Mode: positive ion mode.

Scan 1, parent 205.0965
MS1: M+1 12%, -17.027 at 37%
above 33% of base peak: m/z 146.0598 [C9H8NO+ (C2H5NO lost)] 188.0702 [C11H10NO2+ (NH3 lost)]
8-33%: m/z 144.0806 [C10H10N+ (CH3NO2 lost)] 159.0914 [C10H11N2+ (CH2O2 lost)]
below 8%: m/z 85.0287 86.0322 118.0651 [C8H8N+ (C3H5NO2 lost)] 132.0804 [C9H10N+ (C2H3NO2 lost)] 170.0595 [C11H8NO+ (H2O + NH3 lost)]
Annotation: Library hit: Tryptophan; C11H12N2O2; [M+H]+; C(c1c[nH]c2ccccc12)C(N)C(=O)O. The isomer O=C(O)CNCc1c[nH]c2ccccc12 fits about as well. (Organoheterocyclic compounds > Indoles and derivatives). RT 323 s. Collision energy 35.

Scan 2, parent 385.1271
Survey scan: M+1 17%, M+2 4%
above 33% of base peak: m/z 134.0268 [C4H8NO2S+ from *SCCC(N)C(=O)O] 136.0615 [C5H6N5+ protonated adenine]
8-33%: m/z 88.0219 [C3H6NS+]
below 8%: m/z 97.0289
Annotation: C14H20N6O5S, seen as [M+H]+; assigned to S-adenosylhomocysteine, Nc1ncnc2c1ncn2C1OC(CSCCC(N)C(=O)O)C(O)C1O. Likely class: 5'-deoxyribonucleosides. Confidence 0.91. RT 388 s. Collision energy 40.
Chance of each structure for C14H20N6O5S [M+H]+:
0.91 S-adenosylhomocysteine, Nc1ncnc2c1ncn2C1OC(CSCCC(N)C(=O)O)C(O)C1O
0.09 none of these

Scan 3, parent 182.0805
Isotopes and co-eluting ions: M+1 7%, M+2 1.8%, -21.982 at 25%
above 33% of base peak: m/z 123.0439 [C7H7O2+ (C2H5NO lost)] 136.0754 [C8H10NO+ (CH2O2 lost)] 165.0543 [C9H9O3+ (NH3 lost)]
8-33%: m/z 119.0491 [C8H7O+ (CH5NO2 lost)] 147.0437 [C9H7O2+ (H2O + NH3 lost)]
below 8%: m/z 91.0546 [C7H7+ (C2H5NO3 lost)] 182.0809 [precursor]
Annotation: Putatively Tyrosine (C9H11NO3, [M+H]+): c1cc(CC(N)C(=O)O)ccc1O. (Carboxylic acids and derivatives). RT 345 s. Collision energy 35.

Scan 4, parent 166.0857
above 33% of base peak: m/z 120.0807 [C8H10N+ (CH2O2 lost)] 166.0865 [precursor]
8-33%: m/z 73.0653 [C4H9O+ (C5H3NO lost)] 124.0865
below 8%: m/z 73.0615 118.0867 121.0887 [C8H11N+•] 125.0347 138.0796 149.0448
Annotation: Composition C9H12NO2+; not identified further. Confidence 0.93. RT 332 s. Collision energy 35.

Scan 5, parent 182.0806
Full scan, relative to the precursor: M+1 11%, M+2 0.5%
above 33% of base peak: m/z 123.0440 [C7H7O2+ (C2H5NO lost)] 136.0755 [C8H10NO+ (CH2O2 lost)] 165.0543 [C9H9O3+ (NH3 lost)]
8-33%: m/z 119.0492 [C8H7O+ (CH5NO2 lost)] 147.0437 [C9H7O2+ (H2O + NH3 lost)]
below 8%: m/z 91.0546 [C7H7+ (C2H5NO3 lost)] 95.0493 [C6H7O+ (C3H5NO2 lost)] 182.0814 [precursor]
Annotation: Putatively Tyrosine (C9H11NO3, [M+H]+): NC(Cc1ccc(O)cc1)C(=O)O. Belongs to Organic acids and derivatives > Carboxylic acids and derivatives. RT 366 s. Collision energy 35.

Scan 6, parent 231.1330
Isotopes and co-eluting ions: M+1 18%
above 33% of base peak: m/z 116.0707 [C5H10NO2+]
8-33%: m/z 70.0657 [C4H8N+]
Annotation: Composition C10H19N2O4+; not identified further. Likely class: Carboxylic acids and derivatives. Confidence 1.00. RT 376 s. Collision energy 35.

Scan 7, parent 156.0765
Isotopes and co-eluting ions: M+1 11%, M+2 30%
above 33% of base peak: m/z 110.0713 [C5H8N3+ histidine immonium]
8-33%: m/z 95.0610 [C5H7N2+ (CH3NO2 lost)] 156.0764 [precursor]
Annotation: C6H9N3O2, seen as [M+H]+; assigned to histidine, NC(Cc1c[nH]cn1)C(=O)O. Likely class: Carboxylic acids and derivatives. Confidence 0.95. RT 395 s. Collision energy 35.
Chance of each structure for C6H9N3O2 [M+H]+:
0.95 histidine, NC(Cc1c[nH]cn1)C(=O)O
0.05 none of these

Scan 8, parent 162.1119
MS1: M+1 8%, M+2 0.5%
above 33% of base peak: m/z 162.1120 [precursor]
8-33%: m/z 60.0814 [C3H10N+] 103.0391 [C4H7O3+ (C3H9N lost)]
below 8%: m/z 58.0657 85.0287 [C4H5O2+ (C3H11NO lost)] 102.0915 [C5H12NO+ (C2H4O2 lost)]
Annotation: Composition C7H16NO3+; not identified further. Confidence 1.00. RT 360 s. Collision energy 35.

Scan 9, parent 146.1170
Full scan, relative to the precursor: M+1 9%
above 33% of base peak: m/z 87.0444 [C4H7O2+ (C3H9N lost)] 100.0759 [C5H10NO+ (C2H6O lost)] 146.1171 [precursor]
8-33%: m/z 60.0814 [C3H10N+ (C4H6O2 lost)]
below 8%: m/z 72.0814 82.0655 128.0704
Annotation: Composition C7H16NO2+; not identified further. Confidence 1.00. RT 370 s. Collision energy 35.

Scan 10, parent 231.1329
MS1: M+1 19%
above 33% of base peak: m/z 116.0706 [C5H10NO2+]
8-33%: m/z 70.0657 [C4H8N+]
Annotation: Composition C10H19N2O4+; not identified further. Likely class: Carboxylic acids and derivatives. Confidence 1.00. RT 348 s. Collision energy 35.

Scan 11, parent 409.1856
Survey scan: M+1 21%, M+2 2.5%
above 33% of base peak: m/z 188.0702 [C11H10NO2+]
8-33%: m/z 146.0597 [C9H8NO+]
below 8%: m/z 159.0913 205.0968 [C11H13N2O2+]
Annotation: Composition C22H25N4O4+; not identified further. Likely class: Indoles and derivatives. Confidence 0.99. RT 304 s. Collision energy 35.
Chance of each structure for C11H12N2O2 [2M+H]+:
0.30 Tryptophan, NC(Cc1c[nH]c2ccccc12)C(=O)O
0.70 none of these

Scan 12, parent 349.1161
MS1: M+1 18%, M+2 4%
above 33% of base peak: m/z 130.0497 [C5H8NO3+] 142.0318 [C6H8NOS+] 170.0266 [C7H8NO2S+] 171.0760 [C7H11N2O3+]
8-33%: m/z 84.0448 [C4H6NO+] 162.0216 [C5H8NO3S+] 199.0529 [C8H11N2O2S+] 227.0481 [C9H11N2O3S+] 245.0585 [C9H13N2O4S+]
below 8%: m/z 76.0220 [C2H6NS+]
Annotation: Ion C12H21N4O6S+, likely [M+H]+ of C12H20N4O6S; structure open. Likely class: Carboxylic acids and derivatives. Confidence 0.96. RT 385 s. Collision energy 35.

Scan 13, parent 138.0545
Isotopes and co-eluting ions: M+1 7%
above 33% of base peak: m/z 138.0547 [precursor]
below 8%: m/z 92.0497 [C6H6N+ (CH2O2 lost)] 94.0655 [C6H8N+ (CO2 lost)] 110.0603 [C6H8NO+ (CO lost)]
Annotation: Composition C7H8NO2+; not identified further. Likely class: Pyridines and derivatives. Confidence 1.00. RT 313 s. Collision energy 35.

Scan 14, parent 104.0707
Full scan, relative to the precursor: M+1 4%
above 33% of base peak: m/z 58.0658 [C3H8N+ (CH2O2 lost)] 104.0708 [precursor]
8-33%: m/z 86.0604 [C4H8NO+ (H2O lost)]
below 8%: m/z 56.0501 57.0342 [C3H5O+ (CH5NO lost)]
Annotation: Composition C4H10NO2+; not identified further. Confidence 1.00. RT 372 s. Collision energy 35.

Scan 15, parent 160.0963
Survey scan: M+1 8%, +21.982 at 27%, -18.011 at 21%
above 33% of base peak: m/z 84.0449 [C4H6NO+ (C3H8O2 lost)] 88.0219 116.0166 116.0709 [C5H10NO2+ (C2H4O lost)] 144.0651 [C6H10NO3+ (CH4 lost)]
8-33%: m/z 90.8762 102.0207
Annotation: Composition C7H14NO3+; not identified further. Confidence 0.91. RT 339 s. Collision energy 35.

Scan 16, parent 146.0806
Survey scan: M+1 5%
above 33% of base peak: m/z 100.0759 [C5H10NO+ (CH2O2 lost)] 146.0808 [precursor]
below 8%: m/z 72.0812 82.0655 87.0444 100.1013 128.0703 [C6H10NO2+ (H2O lost)]
Annotation: Ion C6H12NO3+, likely [M+H]+ of C6H11NO3; structure open. Likely class: Carboxylic acids and derivatives. Confidence 0.96. RT 360 s. Collision energy 35.
Chance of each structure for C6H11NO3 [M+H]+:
0.30 CN1CC(O)CC1C(=O)O
0.09 O=C(O)C1CCC(O)CN1
0.61 none of these

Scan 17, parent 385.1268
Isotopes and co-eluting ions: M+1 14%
above 33% of base peak: m/z 134.0269 [C4H8NO2S+ from *SCCC(N)C(=O)O] 136.0616 [C5H6N5+ protonated adenine]
8-33%: m/z 88.0219 [C3H6NS+]
below 8%: m/z 97.0292
Annotation: C14H20N6O5S, seen as [M+H]+; assigned to S-adenosylhomocysteine, Nc1ncnc2c1ncn2C1OC(CSCCC(N)C(=O)O)C(O)C1O. Likely class: 5'-deoxyribonucleosides. Confidence 0.91. RT 367 s. Collision energy 40.
Chance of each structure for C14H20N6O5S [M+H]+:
0.91 S-adenosylhomocysteine, Nc1ncnc2c1ncn2C1OC(CSCCC(N)C(=O)O)C(O)C1O
0.09 none of these

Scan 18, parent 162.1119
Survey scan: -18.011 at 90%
above 33% of base peak: m/z 162.1120 [precursor]
8-33%: m/z 84.0448 [C4H6NO+ (C3H10O2 lost)] 98.0968 [C6H12N+ (CH2O2 + H2O lost)] 116.0706 [C5H10NO2+ (C2H6O lost)]
below 8%: m/z 100.8516 102.0548 [C4H8NO2+ (C3H8O lost)] 102.0916 [C5H12NO+ (C2H4O2 lost)] 116.0165 130.0494 144.1021 [C7H14NO2+ (H2O lost)]
Annotation: Composition C7H16NO3+; not identified further. Likely class: Carboxylic acids and derivatives. Confidence 1.00. RT 317 s. Collision energy 35.

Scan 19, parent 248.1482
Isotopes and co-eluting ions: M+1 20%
above 33% of base peak: m/z 85.0288 [C4H5O2+] 248.1488 [precursor]
8-33%: m/z 60.0814 [C3H10N+] 103.0391 [C4H7O3+] 189.0754 [C8H13O5+ (C3H9N lost)]
below 8%: m/z 87.0444 124.0867 125.0910 144.1017 [C7H14NO2+] 145.0493
Annotation: [M+H]+ of CAR 4:0;O, C11H21NO5; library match, given at the level the spectrum supports. Belongs to acylcarnitine. RT 307 s. Collision energy 35.

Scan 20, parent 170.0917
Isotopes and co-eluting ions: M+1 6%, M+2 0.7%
above 33% of base peak: m/z 96.0685 109.0762 [C6H9N2+ (CH3NO2 lost)] 124.0868 [C6H10N3+ (CH2O2 lost)] 170.0921 [precursor]
8-33%: m/z 97.0763 [C5H9N2+ (C2H3NO2 lost)] 126.1024 [C6H12N3+ (CO2 lost)]
below 8%: m/z 83.0609 [C4H7N2+ (C3H5NO2 lost)] 95.0606 [C5H7N2+ (C2H5NO2 lost)] 125.0707 [C6H9N2O+ (CH3NO lost)] 153.0657 [C7H9N2O2+ (NH3 lost)]
Annotation: 3-methylhistidine, C7H11N3O2, [M+H]+, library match (level 2). SMILES c1ncc(CC(N)C(=O)O)n1C Could also be 1-Methyl-L-histidine (Cn1cnc(CC(N)C(=O)O)c1). Class: Organic acids and derivatives / Carboxylic acids and derivatives. RT 345 s. Collision energy 35.

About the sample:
Organism: Mus musculus
MS platform: Thermo Q Exactive Orbitrap
Health: normal pregnancy (euglycemic)
Genotype: wild type dam
Material: fetal brain
Treatment: 13C-glucose infusion of dam for 3 hours
Time: embryonic day 15
Title: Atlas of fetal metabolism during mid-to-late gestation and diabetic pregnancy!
